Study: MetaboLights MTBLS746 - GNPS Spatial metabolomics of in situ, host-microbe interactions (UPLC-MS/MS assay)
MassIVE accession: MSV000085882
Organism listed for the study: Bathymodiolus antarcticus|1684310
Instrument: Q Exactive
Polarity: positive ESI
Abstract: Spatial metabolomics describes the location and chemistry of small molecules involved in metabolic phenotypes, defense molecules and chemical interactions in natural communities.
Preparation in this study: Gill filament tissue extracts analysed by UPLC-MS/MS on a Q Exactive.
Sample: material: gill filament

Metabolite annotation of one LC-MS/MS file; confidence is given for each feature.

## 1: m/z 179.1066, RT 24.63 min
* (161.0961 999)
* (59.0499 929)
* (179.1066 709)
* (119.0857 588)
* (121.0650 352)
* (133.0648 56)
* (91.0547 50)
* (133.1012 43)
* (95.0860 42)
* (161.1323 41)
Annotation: Likely formula C11H14O2 ([M+H]+, ion C11H15O2+). Likely class: Organooxygen compounds.
Chance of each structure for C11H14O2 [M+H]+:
  1-[4-(2-hydroxypropan-2-yl)phenyl]ethanone, CC(=O)c1ccc(C(C)(C)O)cc1 (0.31)
  1-[3-(2-hydroxypropan-2-yl)phenyl]ethanone, CC(=O)c1cccc(C(C)(C)O)c1 (0.08)
  something else (0.61)
Fragment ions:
  m/z 59.0499 C3H7O+ loss of C8H8O
  m/z 91.0547 C7H7+ loss of C4H8O2
  m/z 95.0860 C7H11+ loss of C4H4O2
  m/z 119.0857 C9H11+ loss of C2H4O2
  m/z 121.0650 C8H9O+ loss of C3H6O
  m/z 133.0648 C9H9O+ loss of C2H6O
  m/z 133.1012 C10H13+ loss of CH2O2
  m/z 161.0961 C11H13O+ loss of H2O
  m/z 179.1066 C11H15O2+ precursor

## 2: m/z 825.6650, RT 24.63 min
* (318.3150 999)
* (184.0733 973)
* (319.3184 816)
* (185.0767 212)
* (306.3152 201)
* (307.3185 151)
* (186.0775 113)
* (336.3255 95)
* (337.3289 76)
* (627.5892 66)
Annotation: No annotation.

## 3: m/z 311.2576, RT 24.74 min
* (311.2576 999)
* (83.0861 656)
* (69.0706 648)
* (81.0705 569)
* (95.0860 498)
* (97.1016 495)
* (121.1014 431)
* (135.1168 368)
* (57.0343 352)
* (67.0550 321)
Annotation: The ion is C19H35O3+. Likely class: Glycerolipids. May be an in-source fragment.
Fragment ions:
  m/z 57.0343 C3H5O+
  m/z 67.0550 C5H7+
  m/z 69.0706 C5H9+
  m/z 81.0705 C6H9+
  m/z 83.0861 C6H11+
  m/z 95.0860 C7H11+
  m/z 97.1016 C7H13+
  m/z 121.1014 C9H13+ loss of C10H22O3
  m/z 135.1168 C10H15+ loss of C9H20O3
  m/z 311.2576 C19H35O3+ precursor

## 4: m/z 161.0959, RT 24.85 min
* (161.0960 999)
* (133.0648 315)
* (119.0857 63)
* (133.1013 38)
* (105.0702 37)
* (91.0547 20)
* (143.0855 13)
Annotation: The ion is C11H13O+.
Fragment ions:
  m/z 91.0547 C7H7+ loss of C4H6O
  m/z 105.0702 C8H9+ loss of C3H4O
  m/z 119.0857 C9H11+ loss of C2H2O
  m/z 133.0648 C9H9O+ loss of C2H4
  m/z 133.1013 C10H13+ loss of CO
  m/z 143.0855 C11H11+ loss of H2O
  m/z 161.0960 C11H13O+ precursor

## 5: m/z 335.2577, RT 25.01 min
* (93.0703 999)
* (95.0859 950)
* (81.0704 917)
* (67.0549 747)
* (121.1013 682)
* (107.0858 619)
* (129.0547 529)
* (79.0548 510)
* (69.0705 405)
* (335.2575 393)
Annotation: The ion is C21H35O3+. May be an in-source fragment.
Fragment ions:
  m/z 67.0549 C5H7+
  m/z 69.0705 C5H9+
  m/z 79.0548 C6H7+
  m/z 81.0704 C6H9+
  m/z 93.0703 C7H9+
  m/z 95.0859 C7H11+
  m/z 107.0858 C8H11+
  m/z 121.1013 C9H13+
  m/z 129.0547 C6H9O3+
  m/z 335.2575 C21H35O3+ precursor

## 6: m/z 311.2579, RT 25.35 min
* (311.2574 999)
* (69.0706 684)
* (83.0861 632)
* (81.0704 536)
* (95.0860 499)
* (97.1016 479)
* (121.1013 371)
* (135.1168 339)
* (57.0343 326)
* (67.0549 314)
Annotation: The ion is C19H35O3+. Likely class: Glycerolipids. May be an in-source fragment.
Fragment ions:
  m/z 57.0343 C3H5O+
  m/z 67.0549 C5H7+
  m/z 69.0706 C5H9+
  m/z 81.0704 C6H9+
  m/z 83.0861 C6H11+
  m/z 95.0860 C7H11+
  m/z 97.1016 C7H13+
  m/z 121.1013 C9H13+ loss of C10H22O3
  m/z 135.1168 C10H15+ loss of C9H20O3
  m/z 311.2574 C19H35O3+ precursor

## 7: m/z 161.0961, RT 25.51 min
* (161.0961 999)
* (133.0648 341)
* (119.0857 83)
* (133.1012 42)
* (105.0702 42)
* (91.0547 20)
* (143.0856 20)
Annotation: The ion is C11H13O+.
Fragment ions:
  m/z 91.0547 C7H7+ loss of C4H6O
  m/z 105.0702 C8H9+ loss of C3H4O
  m/z 119.0857 C9H11+ loss of C2H2O
  m/z 133.0648 C9H9O+ loss of C2H4
  m/z 133.1012 C10H13+ loss of CO
  m/z 143.0856 C11H11+ loss of H2O
  m/z 161.0961 C11H13O+ precursor

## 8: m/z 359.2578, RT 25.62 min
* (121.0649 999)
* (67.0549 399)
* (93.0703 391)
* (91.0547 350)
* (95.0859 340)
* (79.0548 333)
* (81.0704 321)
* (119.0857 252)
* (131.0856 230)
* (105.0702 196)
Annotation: The ion is C23H35O3+.
Fragment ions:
  m/z 67.0549 C5H7+
  m/z 79.0548 C6H7+
  m/z 81.0704 C6H9+
  m/z 91.0547 C7H7+
  m/z 93.0703 C7H9+
  m/z 95.0859 C7H11+
  m/z 105.0702 C8H9+
  m/z 119.0857 C9H11+
  m/z 121.0649 C8H9O+
  m/z 131.0856 C10H11+

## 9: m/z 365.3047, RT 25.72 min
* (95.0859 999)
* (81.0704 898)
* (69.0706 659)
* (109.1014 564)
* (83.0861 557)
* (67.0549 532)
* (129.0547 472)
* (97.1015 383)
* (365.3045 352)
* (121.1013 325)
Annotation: The ion is C23H41O3+. Likely class: Glycerolipids.
Fragment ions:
  m/z 67.0549 C5H7+
  m/z 69.0706 C5H9+
  m/z 81.0704 C6H9+
  m/z 83.0861 C6H11+
  m/z 95.0859 C7H11+
  m/z 97.1015 C7H13+
  m/z 109.1014 C8H13+
  m/z 121.1013 C9H13+
  m/z 129.0547 C6H9O3+
  m/z 365.3045 C23H41O3+ precursor

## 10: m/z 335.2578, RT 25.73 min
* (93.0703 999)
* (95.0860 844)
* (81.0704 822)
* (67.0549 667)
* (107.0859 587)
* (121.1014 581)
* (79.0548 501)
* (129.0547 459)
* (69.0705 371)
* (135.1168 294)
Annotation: The ion is C21H35O3+.
Fragment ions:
  m/z 67.0549 C5H7+
  m/z 69.0705 C5H9+
  m/z 79.0548 C6H7+
  m/z 81.0704 C6H9+
  m/z 93.0703 C7H9+
  m/z 95.0860 C7H11+
  m/z 107.0859 C8H11+
  m/z 121.1014 C9H13+
  m/z 129.0547 C6H9O3+
  m/z 135.1168 C10H15+

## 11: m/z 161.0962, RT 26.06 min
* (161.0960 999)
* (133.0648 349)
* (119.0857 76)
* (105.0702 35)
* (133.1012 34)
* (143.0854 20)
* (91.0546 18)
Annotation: The ion is C11H13O+.
Fragment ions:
  m/z 91.0546 C7H7+ loss of C4H6O
  m/z 105.0702 C8H9+ loss of C3H4O
  m/z 119.0857 C9H11+ loss of C2H2O
  m/z 133.0648 C9H9O+ loss of C2H4
  m/z 133.1012 C10H13+ loss of CO
  m/z 143.0854 C11H11+ loss of H2O
  m/z 161.0960 C11H13O+ precursor

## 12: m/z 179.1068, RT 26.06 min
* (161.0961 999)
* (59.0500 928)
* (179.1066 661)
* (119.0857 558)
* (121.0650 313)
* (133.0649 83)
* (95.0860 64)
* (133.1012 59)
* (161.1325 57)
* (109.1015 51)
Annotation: Likely formula C11H14O2 ([M+H]+, ion C11H15O2+). Likely class: Organooxygen compounds.
Chance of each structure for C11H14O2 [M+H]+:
  1-[4-(2-hydroxypropan-2-yl)phenyl]ethanone, CC(=O)c1ccc(C(C)(C)O)cc1 (0.31)
  1-[3-(2-hydroxypropan-2-yl)phenyl]ethanone, CC(=O)c1cccc(C(C)(C)O)c1 (0.08)
  something else (0.61)
Fragment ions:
  m/z 59.0500 C3H7O+ loss of C8H8O
  m/z 95.0860 C7H11+ loss of C4H4O2
  m/z 109.1015 C8H13+ loss of C3H2O2
  m/z 119.0857 C9H11+ loss of C2H4O2
  m/z 121.0650 C8H9O+ loss of C3H6O
  m/z 133.0649 C9H9O+ loss of C2H6O
  m/z 133.1012 C10H13+ loss of CH2O2
  m/z 161.0961 C11H13O+ loss of H2O
  m/z 179.1066 C11H15O2+ precursor

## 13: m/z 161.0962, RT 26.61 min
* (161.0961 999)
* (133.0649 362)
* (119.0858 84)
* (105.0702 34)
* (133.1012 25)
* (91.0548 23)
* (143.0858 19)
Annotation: The ion is C11H13O+.
Fragment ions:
  m/z 91.0548 C7H7+ loss of C4H6O
  m/z 105.0702 C8H9+ loss of C3H4O
  m/z 119.0858 C9H11+ loss of C2H2O
  m/z 133.0649 C9H9O+ loss of C2H4
  m/z 133.1012 C10H13+ loss of CO
  m/z 143.0858 C11H11+ loss of H2O
  m/z 161.0961 C11H13O+ precursor

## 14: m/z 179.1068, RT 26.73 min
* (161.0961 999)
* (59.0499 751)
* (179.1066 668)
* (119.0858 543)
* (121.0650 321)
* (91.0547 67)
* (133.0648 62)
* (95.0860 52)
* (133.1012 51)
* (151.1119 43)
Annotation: Likely formula C11H14O2 ([M+H]+, ion C11H15O2+). Likely class: Organooxygen compounds.
Chance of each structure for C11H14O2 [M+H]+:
  1-[4-(2-hydroxypropan-2-yl)phenyl]ethanone, CC(=O)c1ccc(C(C)(C)O)cc1 (0.31)
  1-[3-(2-hydroxypropan-2-yl)phenyl]ethanone, CC(=O)c1cccc(C(C)(C)O)c1 (0.08)
  something else (0.61)
Fragment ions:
  m/z 59.0499 C3H7O+ loss of C8H8O
  m/z 91.0547 C7H7+ loss of C4H8O2
  m/z 95.0860 C7H11+ loss of C4H4O2
  m/z 119.0858 C9H11+ loss of C2H4O2
  m/z 121.0650 C8H9O+ loss of C3H6O
  m/z 133.0648 C9H9O+ loss of C2H6O
  m/z 133.1012 C10H13+ loss of CH2O2
  m/z 151.1119 C10H15O+ loss of CO
  m/z 161.0961 C11H13O+ loss of H2O
  m/z 179.1066 C11H15O2+ precursor

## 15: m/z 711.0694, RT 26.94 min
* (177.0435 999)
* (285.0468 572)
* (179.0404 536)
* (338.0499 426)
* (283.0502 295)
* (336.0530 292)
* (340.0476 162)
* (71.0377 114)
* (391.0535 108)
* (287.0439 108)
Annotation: No annotation.

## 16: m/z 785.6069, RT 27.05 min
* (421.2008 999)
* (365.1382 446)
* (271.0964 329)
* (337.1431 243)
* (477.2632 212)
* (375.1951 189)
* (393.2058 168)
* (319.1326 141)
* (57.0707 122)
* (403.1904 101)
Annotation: Not annotated.

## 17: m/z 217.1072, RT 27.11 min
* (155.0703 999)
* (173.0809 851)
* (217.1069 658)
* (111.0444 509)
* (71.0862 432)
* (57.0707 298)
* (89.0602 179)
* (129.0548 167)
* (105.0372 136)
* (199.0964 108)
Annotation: The ion is C10H17O5+.
Fragment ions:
  m/z 57.0707 C4H9+ loss of C6H8O5
  m/z 71.0862 C5H11+ loss of C5H6O5
  m/z 89.0602 C4H9O2+ loss of C6H8O3
  m/z 111.0444 C6H7O2+ loss of C4H10O3
  m/z 129.0548 C6H9O3+ loss of C4H8O2
  m/z 155.0703 C8H11O3+ loss of C2H6O2
  m/z 173.0809 C8H13O4+ loss of C2H4O
  m/z 199.0964 C10H15O4+ loss of H2O
  m/z 217.1069 C10H17O5+ precursor

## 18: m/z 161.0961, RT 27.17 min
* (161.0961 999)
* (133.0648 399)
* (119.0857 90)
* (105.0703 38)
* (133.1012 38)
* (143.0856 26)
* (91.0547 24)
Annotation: The ion is C11H13O+.
Fragment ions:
  m/z 91.0547 C7H7+ loss of C4H6O
  m/z 105.0703 C8H9+ loss of C3H4O
  m/z 119.0857 C9H11+ loss of C2H2O
  m/z 133.0648 C9H9O+ loss of C2H4
  m/z 133.1012 C10H13+ loss of CO
  m/z 143.0856 C11H11+ loss of H2O
  m/z 161.0961 C11H13O+ precursor

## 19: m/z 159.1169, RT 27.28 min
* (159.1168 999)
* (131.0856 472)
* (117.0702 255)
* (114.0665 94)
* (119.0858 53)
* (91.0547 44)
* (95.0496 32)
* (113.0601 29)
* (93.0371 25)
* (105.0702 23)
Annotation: The ion is C12H15+.
Fragment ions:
  m/z 91.0547 C7H7+ loss of C5H8
  m/z 105.0702 C8H9+ loss of C4H6
  m/z 117.0702 C9H9+ loss of C3H6
  m/z 119.0858 C9H11+ loss of C3H4
  m/z 131.0856 C10H11+ loss of C2H4
  m/z 159.1168 C12H15+ precursor

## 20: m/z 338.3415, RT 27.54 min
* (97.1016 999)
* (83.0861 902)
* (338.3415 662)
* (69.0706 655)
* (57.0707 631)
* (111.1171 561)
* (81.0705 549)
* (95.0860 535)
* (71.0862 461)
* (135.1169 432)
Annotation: The ion is C22H44NO+. May be an in-source fragment.
Fragment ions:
  m/z 57.0707 C4H9+
  m/z 69.0706 C5H9+
  m/z 71.0862 C5H11+
  m/z 81.0705 C6H9+
  m/z 83.0861 C6H11+
  m/z 95.0860 C7H11+
  m/z 97.1016 C7H13+
  m/z 111.1171 C8H15+
  m/z 135.1169 C10H15+
  m/z 338.3415 C22H44NO+ precursor

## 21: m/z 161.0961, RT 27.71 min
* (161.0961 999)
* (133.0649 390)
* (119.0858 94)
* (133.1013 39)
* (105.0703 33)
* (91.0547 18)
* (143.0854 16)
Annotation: The ion is C11H13O+.
Fragment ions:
  m/z 91.0547 C7H7+ loss of C4H6O
  m/z 105.0703 C8H9+ loss of C3H4O
  m/z 119.0858 C9H11+ loss of C2H2O
  m/z 133.0649 C9H9O+ loss of C2H4
  m/z 133.1013 C10H13+ loss of CO
  m/z 143.0854 C11H11+ loss of H2O
  m/z 161.0961 C11H13O+ precursor

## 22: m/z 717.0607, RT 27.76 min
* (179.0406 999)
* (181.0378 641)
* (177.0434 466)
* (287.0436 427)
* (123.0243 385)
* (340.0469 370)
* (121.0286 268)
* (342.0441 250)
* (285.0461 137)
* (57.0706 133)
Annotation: Unknown.

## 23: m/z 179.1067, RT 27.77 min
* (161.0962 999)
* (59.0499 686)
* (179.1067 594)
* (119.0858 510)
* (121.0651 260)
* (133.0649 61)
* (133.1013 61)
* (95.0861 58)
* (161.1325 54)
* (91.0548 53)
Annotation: Likely formula C11H14O2 ([M+H]+, ion C11H15O2+). Likely class: Organooxygen compounds.
Chance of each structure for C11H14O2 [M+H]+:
  1-[4-(2-hydroxypropan-2-yl)phenyl]ethanone, CC(=O)c1ccc(C(C)(C)O)cc1 (0.31)
  1-[3-(2-hydroxypropan-2-yl)phenyl]ethanone, CC(=O)c1cccc(C(C)(C)O)c1 (0.08)
  something else (0.61)
Fragment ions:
  m/z 59.0499 C3H7O+ loss of C8H8O
  m/z 91.0548 C7H7+ loss of C4H8O2
  m/z 95.0861 C7H11+ loss of C4H4O2
  m/z 119.0858 C9H11+ loss of C2H4O2
  m/z 121.0651 C8H9O+ loss of C3H6O
  m/z 133.0649 C9H9O+ loss of C2H6O
  m/z 133.1013 C10H13+ loss of CH2O2
  m/z 161.0962 C11H13O+ loss of H2O
  m/z 179.1067 C11H15O2+ precursor

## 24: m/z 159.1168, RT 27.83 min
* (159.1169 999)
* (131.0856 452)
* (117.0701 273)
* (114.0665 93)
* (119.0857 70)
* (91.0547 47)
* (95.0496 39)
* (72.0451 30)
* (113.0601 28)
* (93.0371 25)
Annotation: The ion is C12H15+.
Fragment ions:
  m/z 91.0547 C7H7+ loss of C5H8
  m/z 117.0701 C9H9+ loss of C3H6
  m/z 119.0857 C9H11+ loss of C3H4
  m/z 131.0856 C10H11+ loss of C2H4
  m/z 159.1169 C12H15+ precursor

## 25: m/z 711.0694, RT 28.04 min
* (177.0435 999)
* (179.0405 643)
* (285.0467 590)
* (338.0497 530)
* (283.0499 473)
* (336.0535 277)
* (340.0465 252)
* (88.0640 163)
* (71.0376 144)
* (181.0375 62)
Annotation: Unknown.

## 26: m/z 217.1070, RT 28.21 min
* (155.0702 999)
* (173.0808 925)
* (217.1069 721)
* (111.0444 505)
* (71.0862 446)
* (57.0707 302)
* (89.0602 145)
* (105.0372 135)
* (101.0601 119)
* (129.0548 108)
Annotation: The ion is C10H17O5+.
Fragment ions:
  m/z 57.0707 C4H9+ loss of C6H8O5
  m/z 71.0862 C5H11+ loss of C5H6O5
  m/z 89.0602 C4H9O2+ loss of C6H8O3
  m/z 101.0601 C5H9O2+ loss of C5H8O3
  m/z 111.0444 C6H7O2+ loss of C4H10O3
  m/z 129.0548 C6H9O3+ loss of C4H8O2
  m/z 155.0702 C8H11O3+ loss of C2H6O2
  m/z 173.0808 C8H13O4+ loss of C2H4O
  m/z 217.1069 C10H17O5+ precursor

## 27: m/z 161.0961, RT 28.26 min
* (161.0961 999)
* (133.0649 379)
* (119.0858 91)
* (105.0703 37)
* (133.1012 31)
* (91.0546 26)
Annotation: The ion is C11H13O+.
Fragment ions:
  m/z 91.0546 C7H7+ loss of C4H6O
  m/z 105.0703 C8H9+ loss of C3H4O
  m/z 119.0858 C9H11+ loss of C2H2O
  m/z 133.0649 C9H9O+ loss of C2H4
  m/z 133.1012 C10H13+ loss of CO
  m/z 161.0961 C11H13O+ precursor

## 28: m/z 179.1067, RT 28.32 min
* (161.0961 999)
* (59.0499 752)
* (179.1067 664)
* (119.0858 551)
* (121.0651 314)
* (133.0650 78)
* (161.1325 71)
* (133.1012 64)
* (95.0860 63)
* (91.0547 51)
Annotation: Likely formula C11H14O2 ([M+H]+, ion C11H15O2+). Likely class: Organooxygen compounds.
Chance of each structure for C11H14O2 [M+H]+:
  1-[4-(2-hydroxypropan-2-yl)phenyl]ethanone, CC(=O)c1ccc(C(C)(C)O)cc1 (0.31)
  1-[3-(2-hydroxypropan-2-yl)phenyl]ethanone, CC(=O)c1cccc(C(C)(C)O)c1 (0.08)
  something else (0.61)
Fragment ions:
  m/z 59.0499 C3H7O+ loss of C8H8O
  m/z 91.0547 C7H7+ loss of C4H8O2
  m/z 95.0860 C7H11+ loss of C4H4O2
  m/z 119.0858 C9H11+ loss of C2H4O2
  m/z 121.0651 C8H9O+ loss of C3H6O
  m/z 133.0650 C9H9O+ loss of C2H6O
  m/z 133.1012 C10H13+ loss of CH2O2
  m/z 161.0961 C11H13O+ loss of H2O
  m/z 179.1067 C11H15O2+ precursor

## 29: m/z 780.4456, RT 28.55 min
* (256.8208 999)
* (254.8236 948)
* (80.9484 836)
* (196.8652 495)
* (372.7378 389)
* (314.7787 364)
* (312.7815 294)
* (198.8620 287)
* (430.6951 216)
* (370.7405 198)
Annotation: No confident match or formula.

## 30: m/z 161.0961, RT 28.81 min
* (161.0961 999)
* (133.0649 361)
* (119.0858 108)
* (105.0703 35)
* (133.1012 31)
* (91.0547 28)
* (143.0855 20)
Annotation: The ion is C11H13O+.
Fragment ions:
  m/z 91.0547 C7H7+ loss of C4H6O
  m/z 105.0703 C8H9+ loss of C3H4O
  m/z 119.0858 C9H11+ loss of C2H2O
  m/z 133.0649 C9H9O+ loss of C2H4
  m/z 133.1012 C10H13+ loss of CO
  m/z 143.0855 C11H11+ loss of H2O
  m/z 161.0961 C11H13O+ precursor
